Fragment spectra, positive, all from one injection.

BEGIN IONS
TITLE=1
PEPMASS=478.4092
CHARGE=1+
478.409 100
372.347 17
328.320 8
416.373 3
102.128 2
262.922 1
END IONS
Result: Formula only (level 4): ion C26H56NO6+; adduct uncertain. Observed at 77 s. CE 25.
Peak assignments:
- 478.409 = C26H56NO6+ (precursor)
- 416.373 = C24H50NO4+ loss of C2H6O2
- 372.347 = C22H46NO3+
- 328.320 = C20H42NO2+

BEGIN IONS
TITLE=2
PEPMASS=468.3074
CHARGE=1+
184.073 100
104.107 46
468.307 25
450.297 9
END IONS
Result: lysophosphatidylcholine; LPC 14:0; C22H46NO7P; [M+H]+. Observed at 82 s. CE 25.
Peak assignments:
- 468.307 = C22H47NO7P+ (precursor)
- 450.297 = C22H45NO6P+ loss of H2O
- 184.073 = C5H15NO4P+
- 104.107 = C5H14NO+

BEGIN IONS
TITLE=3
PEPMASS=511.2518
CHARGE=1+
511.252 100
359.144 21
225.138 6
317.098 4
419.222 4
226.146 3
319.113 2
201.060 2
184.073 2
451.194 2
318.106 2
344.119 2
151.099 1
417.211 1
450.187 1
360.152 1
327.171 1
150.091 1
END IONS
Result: No confident match or formula. Observed at 91 s. CE 25.

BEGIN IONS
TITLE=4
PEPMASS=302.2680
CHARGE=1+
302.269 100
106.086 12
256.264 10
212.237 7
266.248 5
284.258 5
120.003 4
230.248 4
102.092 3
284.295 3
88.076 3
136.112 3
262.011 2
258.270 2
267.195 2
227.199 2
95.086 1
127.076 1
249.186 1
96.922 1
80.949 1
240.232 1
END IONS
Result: C17H36NO3+; most likely C17H35NO3 as [M+H]+. No structure assigned. Observed at 74 s. CE 25.
Peak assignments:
- 302.269 = C17H36NO3+ (precursor)
- 284.258 = C17H34NO2+ loss of H2O
- 266.248 = C17H32NO+ loss of 2 H2O
- 256.264 = C16H34NO+ loss of CH2O2
- 240.232 = C15H30NO+ loss of C2H6O2
- 230.248 = C14H32NO+ loss of C3H4O2
- 212.237 = C14H30N+ loss of C3H6O3
- 136.112 = C9H14N+
- 127.076 = C7H11O2+
- 106.086 = C4H12NO2+
- 102.092 = C5H12NO+
- 95.086 = C7H11+
- 88.076 = C4H10NO+

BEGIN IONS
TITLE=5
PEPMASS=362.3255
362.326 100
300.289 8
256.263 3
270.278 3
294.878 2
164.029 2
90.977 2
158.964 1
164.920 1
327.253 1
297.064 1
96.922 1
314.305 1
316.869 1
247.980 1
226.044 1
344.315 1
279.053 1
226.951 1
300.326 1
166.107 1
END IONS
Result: Unassigned. Observed at 82 s. CE 25.

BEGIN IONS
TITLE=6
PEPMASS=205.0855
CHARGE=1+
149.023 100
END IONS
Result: Ion formula C12H13O3+; adduct and structure open. Observed at 89 s. CE 25.
Candidates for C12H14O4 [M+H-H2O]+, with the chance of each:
- Diethyl phthalate, CCOC(=O)c1ccccc1C(=O)OCC 0.30
- Monobutyl phthalate, CCCCOC(=O)c1ccccc1C(=O)O 0.05
- none of these 0.65
Peak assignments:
- 149.023 = C8H5O3+ loss of C4H8

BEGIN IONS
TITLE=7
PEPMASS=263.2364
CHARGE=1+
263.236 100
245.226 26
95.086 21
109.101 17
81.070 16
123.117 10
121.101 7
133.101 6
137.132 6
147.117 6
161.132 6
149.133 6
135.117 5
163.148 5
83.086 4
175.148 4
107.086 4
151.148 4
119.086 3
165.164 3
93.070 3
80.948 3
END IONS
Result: Ion formula C18H31O+; adduct and structure open. Likely class: Fatty Acyls. Observed at 81 s. CE 25.
Peak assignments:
- 263.236 = C18H31O+ (precursor)
- 245.226 = C18H29+ loss of H2O
- 175.148 = C13H19+ loss of C5H12O
- 165.164 = C12H21+ loss of C6H10O
- 163.148 = C12H19+
- 161.132 = C12H17+
- 151.148 = C11H19+
- 149.133 = C11H17+
- 147.117 = C11H15+
- 137.132 = C10H17+
- 135.117 = C10H15+
- 133.101 = C10H13+
- 123.117 = C9H15+
- 121.101 = C9H13+
- 119.086 = C9H11+
- 109.101 = C8H13+
- 107.086 = C8H11+
- 95.086 = C7H11+
- 93.070 = C7H9+
- 83.086 = C6H11+
- 81.070 = C6H9+

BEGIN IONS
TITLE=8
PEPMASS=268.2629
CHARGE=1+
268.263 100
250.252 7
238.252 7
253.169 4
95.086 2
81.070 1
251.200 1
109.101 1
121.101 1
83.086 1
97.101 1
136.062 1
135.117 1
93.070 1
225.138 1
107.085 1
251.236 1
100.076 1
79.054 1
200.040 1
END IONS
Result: Ion formula C17H34NO+; adduct and structure open. Observed at 90 s. CE 25.
Peak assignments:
- 268.263 = C17H34NO+ (precursor)
- 250.252 = C17H32N+ loss of H2O
- 238.252 = C16H32N+ loss of CH2O
- 135.117 = C10H15+
- 121.101 = C9H13+
- 109.101 = C8H13+
- 107.085 = C8H11+
- 100.076 = C5H10NO+
- 97.101 = C7H13+
- 95.086 = C7H11+
- 93.070 = C7H9+
- 83.086 = C6H11+
- 81.070 = C6H9+
- 79.054 = C6H7+

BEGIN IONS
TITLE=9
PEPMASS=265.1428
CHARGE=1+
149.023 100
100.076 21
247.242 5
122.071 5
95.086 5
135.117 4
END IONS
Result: C15H21O4+; most likely C15H20O4 as [M+H]+. No structure assigned. Likely class: Benzene and substituted derivatives. Observed at 89 s. CE 25.
Peak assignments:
- 149.023 = C8H5O3+
- 135.117 = C10H15+
- 95.086 = C7H11+

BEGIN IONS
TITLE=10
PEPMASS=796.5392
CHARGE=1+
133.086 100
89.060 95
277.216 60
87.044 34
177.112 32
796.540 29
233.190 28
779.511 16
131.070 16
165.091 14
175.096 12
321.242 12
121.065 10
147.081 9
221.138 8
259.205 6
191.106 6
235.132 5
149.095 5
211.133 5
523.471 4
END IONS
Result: C40H78NO14+; most likely C40H74O14 as [M+NH4]+. No structure assigned. Likely class: Benzene and substituted derivatives. Observed at 75 s. CE 25.
Candidates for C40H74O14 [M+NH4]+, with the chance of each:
- Triton X-100.13, CC(C)(C)CC(C)(C)c1ccc(OCCOCCOCCOCCOCCOCCOCCOCCOCCOCCOCCOCCOCCO)cc1 0.48
- CCCCCCCCc1ccc(OCCOCCOCCOCCOCCOCCOCCOCCOCCOCCOCCOCCOCCO)cc1 0.15
- none of these 0.37
Peak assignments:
- 796.540 = C40H78NO14+ (precursor)
- 321.242 = C20H33O3+
- 277.216 = C18H29O2+
- 259.205 = C18H27O+
- 233.190 = C16H25O+
- 221.138 = C10H21O5+
- 211.133 = C12H19O3+
- 191.106 = C12H15O2+
- 177.112 = C8H17O4+
- 175.096 = C8H15O4+
- 165.091 = C10H13O2+
- 149.095 = C10H13O+
- 147.081 = C10H11O+
- 133.086 = C6H13O3+
- 131.070 = C6H11O3+
- 121.065 = C8H9O+
- 89.060 = C4H9O2+
- 87.044 = C4H7O2+

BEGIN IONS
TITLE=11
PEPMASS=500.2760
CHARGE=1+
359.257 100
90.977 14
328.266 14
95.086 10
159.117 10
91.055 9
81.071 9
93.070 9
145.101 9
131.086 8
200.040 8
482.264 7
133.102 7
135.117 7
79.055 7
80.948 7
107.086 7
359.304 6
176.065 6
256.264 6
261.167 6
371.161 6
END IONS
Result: [M+H]+ of LPE 20:5, C25H42NO7P (rule-based lipid annotation). Observed at 81 s. CE 25.
Peak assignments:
- 359.257 = C23H35O3+
- 256.264 = C16H34NO+
- 159.117 = C12H15+
- 145.101 = C11H13+
- 135.117 = C10H15+
- 133.102 = C10H13+
- 131.086 = C10H11+
- 107.086 = C8H11+
- 95.086 = C7H11+
- 93.070 = C7H9+
- 91.055 = C7H7+
- 81.071 = C6H9+
- 79.055 = C6H7+

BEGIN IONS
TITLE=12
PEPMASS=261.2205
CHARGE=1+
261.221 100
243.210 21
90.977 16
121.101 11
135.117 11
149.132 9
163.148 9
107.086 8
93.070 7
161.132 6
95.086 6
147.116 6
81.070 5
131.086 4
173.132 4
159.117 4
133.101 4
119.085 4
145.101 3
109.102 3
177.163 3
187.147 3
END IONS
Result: Ion formula C18H29O+; adduct and structure open. Possibly formed in the source. Observed at 74 s. CE 25.
Peak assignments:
- 261.221 = C18H29O+ (precursor)
- 243.210 = C18H27+ loss of H2O
- 177.163 = C13H21+ loss of C5H8O
- 173.132 = C13H17+ loss of C5H12O
- 163.148 = C12H19+ loss of C6H10O
- 161.132 = C12H17+
- 159.117 = C12H15+
- 149.132 = C11H17+
- 147.116 = C11H15+
- 145.101 = C11H13+
- 135.117 = C10H15+
- 133.101 = C10H13+
- 131.086 = C10H11+
- 121.101 = C9H13+
- 119.085 = C9H11+
- 109.102 = C8H13+
- 107.086 = C8H11+
- 95.086 = C7H11+
- 93.070 = C7H9+
- 81.070 = C6H9+

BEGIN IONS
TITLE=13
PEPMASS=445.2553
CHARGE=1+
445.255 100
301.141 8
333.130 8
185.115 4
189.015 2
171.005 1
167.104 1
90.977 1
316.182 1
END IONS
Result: C24H38NaO6+; most likely C24H38O6 as [M+Na]+. No structure assigned. Observed at 90 s. CE 25.
Peak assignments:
- 445.255 = C24H38NaO6+ (precursor)
- 333.130 = C16H22NaO6+
- 301.141 = C16H22NaO4+
- 189.015 = C8H6NaO4+
- 185.115 = C8H18NaO3+
- 167.104 = C8H16NaO2+

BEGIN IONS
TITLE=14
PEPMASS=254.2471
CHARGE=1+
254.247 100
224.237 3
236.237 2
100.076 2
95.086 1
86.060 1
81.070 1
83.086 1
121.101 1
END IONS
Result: Ion formula C16H32NO+; adduct and structure open. Possibly formed in the source. Observed at 80 s. CE 25.
Peak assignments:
- 254.247 = C16H32NO+ (precursor)
- 236.237 = C16H30N+ loss of H2O
- 224.237 = C15H30N+ loss of CH2O
- 121.101 = C9H13+
- 100.076 = C5H10NO+
- 95.086 = C7H11+
- 86.060 = C4H8NO+
- 83.086 = C6H11+
- 81.070 = C6H9+

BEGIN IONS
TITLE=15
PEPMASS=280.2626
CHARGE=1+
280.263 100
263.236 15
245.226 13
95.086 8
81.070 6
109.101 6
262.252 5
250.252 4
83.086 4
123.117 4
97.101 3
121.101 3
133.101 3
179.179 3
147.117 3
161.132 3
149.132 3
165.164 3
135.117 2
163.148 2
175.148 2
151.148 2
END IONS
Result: Ion formula C18H34NO+; adduct and structure open. Observed at 82 s. CE 25.
Peak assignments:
- 280.263 = C18H34NO+ (precursor)
- 263.236 = C18H31O+ loss of NH3
- 250.252 = C17H32N+ loss of CH2O
- 245.226 = C18H29+ loss of H2O + NH3
- 179.179 = C13H23+
- 165.164 = C12H21+
- 163.148 = C12H19+
- 151.148 = C11H19+
- 149.132 = C11H17+
- 147.117 = C11H15+
- 135.117 = C10H15+
- 133.101 = C10H13+
- 123.117 = C9H15+
- 121.101 = C9H13+
- 109.101 = C8H13+
- 97.101 = C7H13+
- 95.086 = C7H11+
- 83.086 = C6H11+
- 81.070 = C6H9+

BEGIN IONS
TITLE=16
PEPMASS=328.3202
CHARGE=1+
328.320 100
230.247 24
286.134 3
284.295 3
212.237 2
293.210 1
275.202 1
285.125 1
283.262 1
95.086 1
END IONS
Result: Ion formula C20H42NO2+; adduct and structure open. Observed at 88 s. CE 25.
Peak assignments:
- 328.320 = C20H42NO2+ (precursor)
- 284.295 = C18H38NO+ loss of C2H4O
- 230.247 = C14H32NO+ loss of C6H10O
- 212.237 = C14H30N+
- 95.086 = C7H11+

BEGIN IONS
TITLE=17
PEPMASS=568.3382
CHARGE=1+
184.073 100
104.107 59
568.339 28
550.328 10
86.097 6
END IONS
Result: lysophosphatidylcholine; LPC 22:6; C30H50NO7P; [M+H]+. Observed at 85 s. CE 25.
Peak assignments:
- 568.339 = C30H51NO7P+ (precursor)
- 550.328 = C30H49NO6P+ loss of H2O
- 184.073 = C5H15NO4P+
- 104.107 = C5H14NO+
- 86.097 = C5H12N+

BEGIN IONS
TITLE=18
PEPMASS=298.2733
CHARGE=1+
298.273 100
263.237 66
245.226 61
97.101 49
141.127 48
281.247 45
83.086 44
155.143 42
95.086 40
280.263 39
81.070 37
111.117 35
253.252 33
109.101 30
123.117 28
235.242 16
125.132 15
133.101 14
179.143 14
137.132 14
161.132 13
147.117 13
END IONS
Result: Ion formula C18H36NO2+; adduct and structure open. Likely class: Fatty Acyls. Observed at 91 s. CE 25.
Peak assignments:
- 298.273 = C18H36NO2+ (precursor)
- 281.247 = C18H33O2+ loss of NH3
- 280.263 = C18H34NO+ loss of H2O
- 263.237 = C18H31O+ loss of H2O + NH3
- 245.226 = C18H29+ loss of 2 H2O + NH3
- 235.242 = C17H31+ loss of CH5NO2
- 161.132 = C12H17+
- 155.143 = C10H19O+
- 147.117 = C11H15+
- 141.127 = C9H17O+
- 137.132 = C10H17+
- 133.101 = C10H13+
- 125.132 = C9H17+
- 123.117 = C9H15+
- 111.117 = C8H15+
- 109.101 = C8H13+
- 97.101 = C7H13+
- 95.086 = C7H11+
- 83.086 = C6H11+
- 81.070 = C6H9+

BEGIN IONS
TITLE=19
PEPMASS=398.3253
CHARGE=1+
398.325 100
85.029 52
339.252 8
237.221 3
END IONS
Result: C23H44NO4+; most likely C23H44NO4 as [M]+. No structure assigned. Likely class: Fatty Acyls. Observed at 86 s. CE 25.
Peak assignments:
- 398.325 = C23H44NO4+ (precursor)
- 339.252 = C20H35O4+ loss of C3H9N
- 237.221 = C16H29O+
- 85.029 = C4H5O2+

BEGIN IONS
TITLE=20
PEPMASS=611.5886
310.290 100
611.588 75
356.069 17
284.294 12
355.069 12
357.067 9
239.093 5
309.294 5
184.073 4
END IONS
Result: Not annotated. Observed at 84 s. CE 25.

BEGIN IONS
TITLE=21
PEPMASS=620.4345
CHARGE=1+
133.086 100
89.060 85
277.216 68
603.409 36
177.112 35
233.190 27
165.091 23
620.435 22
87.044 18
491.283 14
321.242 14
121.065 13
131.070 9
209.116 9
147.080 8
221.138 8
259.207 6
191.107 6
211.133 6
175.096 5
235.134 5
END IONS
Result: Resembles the [M+NH4]+ spectrum of Nonoxynol-9 (CCCCCCCCCc1ccc(OCCOCCOCCOCCOCCOCCOCCOCCOCCO)cc1, m/z 634.4525); the precursor differs by -CH2. Likely C32H58O10, observed as [M+NH4]+. Suggests one CH2 fewer (demethylated form or lower homolog). The link is tentative. Observed at 79 s. CE 25.
Peak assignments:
- 620.435 = C32H62NO10+ (precursor)
- 603.409 = C32H59O10+ loss of NH3
- 321.242 = C20H33O3+
- 277.216 = C18H29O2+
- 259.207 = C18H27O+
- 233.190 = C16H25O+
- 221.138 = C10H21O5+
- 211.133 = C12H19O3+
- 191.107 = C12H15O2+
- 177.112 = C8H17O4+
- 175.096 = C8H15O4+
- 165.091 = C10H13O2+
- 147.080 = C10H11O+
- 133.086 = C6H13O3+
- 131.070 = C6H11O3+
- 121.065 = C8H9O+
- 89.060 = C4H9O2+
- 87.044 = C4H7O2+

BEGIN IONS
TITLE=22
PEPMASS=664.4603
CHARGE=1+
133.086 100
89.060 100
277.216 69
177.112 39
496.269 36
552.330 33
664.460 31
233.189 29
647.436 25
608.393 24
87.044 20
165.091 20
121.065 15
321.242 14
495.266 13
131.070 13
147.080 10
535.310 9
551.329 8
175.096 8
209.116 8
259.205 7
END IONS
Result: C34H66NO11+; most likely C34H62O11 as [M+NH4]+. No structure assigned. Observed at 80 s. CE 25.
Candidates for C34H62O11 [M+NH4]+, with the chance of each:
- Oxtoxynol-10, CC(C)(C)CC(C)(C)c1ccc(OCCOCCOCCOCCOCCOCCOCCOCCOCCOCCO)cc1 0.48
- CCCCCCCCc1ccc(OCCOCCOCCOCCOCCOCCOCCOCCOCCOCCO)cc1 0.10
- none of these 0.42
Peak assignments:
- 664.460 = C34H66NO11+ (precursor)
- 647.436 = C34H63O11+ loss of NH3
- 321.242 = C20H33O3+
- 277.216 = C18H29O2+
- 259.205 = C18H27O+
- 233.189 = C16H25O+
- 177.112 = C8H17O4+
- 175.096 = C8H15O4+
- 165.091 = C10H13O2+
- 147.080 = C10H11O+
- 133.086 = C6H13O3+
- 131.070 = C6H11O3+
- 121.065 = C8H9O+
- 89.060 = C4H9O2+
- 87.044 = C4H7O2+

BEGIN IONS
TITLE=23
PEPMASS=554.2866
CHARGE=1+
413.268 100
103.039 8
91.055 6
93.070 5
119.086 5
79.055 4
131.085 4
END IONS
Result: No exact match. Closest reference: LPE 22:6 ([M+H]+ 526.2928), shifted by +27.9949 (+CO). So [M+H]+ of C28H44NO8P. Treat the relationship as a lead only. Observed at 89 s. CE 25.
Peak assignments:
- 131.085 = C10H11+
- 119.086 = C9H11+
- 93.070 = C7H9+
- 91.055 = C7H7+

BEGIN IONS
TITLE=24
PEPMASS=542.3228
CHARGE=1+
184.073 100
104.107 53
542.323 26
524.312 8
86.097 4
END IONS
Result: [M+H]+ of LPC 20:5, C28H48NO7P (rule-based lipid annotation). Observed at 77 s. CE 25.
Peak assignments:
- 542.323 = C28H49NO7P+ (precursor)
- 184.073 = C5H15NO4P+
- 104.107 = C5H14NO+
- 86.097 = C5H12N+

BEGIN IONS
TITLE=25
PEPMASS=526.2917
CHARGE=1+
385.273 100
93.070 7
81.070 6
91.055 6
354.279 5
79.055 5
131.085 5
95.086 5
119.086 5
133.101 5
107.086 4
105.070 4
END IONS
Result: [M+H]+ of LPE 22:6, C27H44NO7P (rule-based lipid annotation). Observed at 86 s. CE 25.
Peak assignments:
- 354.279 = C24H36NO+
- 133.101 = C10H13+
- 131.085 = C10H11+
- 119.086 = C9H11+
- 107.086 = C8H11+
- 105.070 = C8H9+
- 95.086 = C7H11+
- 93.070 = C7H9+
- 91.055 = C7H7+
- 81.070 = C6H9+
- 79.055 = C6H7+

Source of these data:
Species: Homo sapiens
Mass spectrometer: ABI Sciex 6600 TripleTOF
Study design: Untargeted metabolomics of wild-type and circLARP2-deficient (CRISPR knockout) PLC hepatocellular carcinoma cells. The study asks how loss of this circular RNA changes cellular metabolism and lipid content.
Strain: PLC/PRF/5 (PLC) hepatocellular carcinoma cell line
Genotype: circLARP2 knockout
Material: Cultured cells
Run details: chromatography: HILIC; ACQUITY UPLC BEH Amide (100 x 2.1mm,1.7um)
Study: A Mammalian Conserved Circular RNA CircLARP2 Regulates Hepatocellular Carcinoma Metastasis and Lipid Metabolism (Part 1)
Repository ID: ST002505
